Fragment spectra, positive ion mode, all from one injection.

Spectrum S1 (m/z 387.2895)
dominant (over 33%): 369.2786 [C25H37O2+ loss of H2O] 215.1794 [C16H23+]. intermediate (8 to 33%): 387.2896 [C25H39O3+ (precursor)] 95.0853 [C7H11+] 107.0856 [C8H11+] 355.2637 [C24H35O2+ loss of CH4O] 147.1174 [C11H15+] 199.1474 [C15H19+] 119.0853 [C9H11+] 145.1008 [C11H13+] 337.2517 [C24H33O+ loss of CH6O2] 133.1009 [C10H13+] 159.1177 [C12H15+] 135.1170 [C10H15+] 275.1991 115.0753 [C6H11O2+] 81.0701 [C6H9+]. minor (up to 8%): 105.0699 [C8H9+].
Which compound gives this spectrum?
Composition C25H39O3+; not identified further. Likely class: Steroids and steroid derivatives. Confidence 1.00. Retention 383 s.

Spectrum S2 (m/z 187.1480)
dominant (over 33%): 187.1482 [C14H19+ (precursor)] 145.1012 [C11H13+ loss of C3H6]. intermediate (8 to 33%): 159.1169 [C12H15+ loss of C2H4] 131.0854 [C10H11+ loss of C4H8] 88.0215. minor (up to 8%): 105.0699 [C8H9+ loss of C6H10] 119.0856 [C9H11+ loss of C5H8] 117.0698 [C9H9+ loss of C5H10] 172.1250 107.0855 [C8H11+ loss of C6H8] 158.1093 93.0698 [C7H9+ loss of C7H10] 81.0700 [C6H9+] 91.0542 146.1048 133.1014 95.0858 67.0547.
What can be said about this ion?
Composition C14H19+; not identified further. Confidence 1.00. Retention 382 s.

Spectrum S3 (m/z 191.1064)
dominant (over 33%): 191.1065 [C12H15O2+ (precursor)]. intermediate (8 to 33%): 135.0803 [C9H11O+ loss of C3H4O] 163.1111 [C11H15O+ loss of CO] 173.0965 [C12H13O+ loss of H2O] 146.0599. minor (up to 8%): 145.1008 [C11H13+ loss of CH2O2] 135.1171 [C10H15+ loss of C2O2] 121.1010 [C9H13+ loss of C3H2O2] 176.0833 [C11H12O2+•] 121.0649 [C8H9O+ loss of C4H6O] 109.1012 [C8H13+ loss of C4H2O2] 107.0850 [C8H11+ loss of C4H4O2] 93.0700 [C7H9+ loss of C5H6O2] 119.0857 [C9H11+ loss of C3H4O2] 149.1321 95.0853 [C7H11+ loss of C5H4O2] 70.8981.
Annotation?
Composition C12H15O2+; not identified further. Confidence 0.99. Retention 392 s.

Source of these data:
Sample origin: Mus musculus
Instrument: Q Exactive
Treatment: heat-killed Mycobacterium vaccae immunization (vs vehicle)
Setting: chronic disruption of rhythms
Strain: C57BL/6N
Social defeat: SHC
Material: feces
Method: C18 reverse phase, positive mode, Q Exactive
Latitude and longitude as deposited: 40.10 N, 107.25 W
Time: day 48
Study: ONR Primary - Stool
Repository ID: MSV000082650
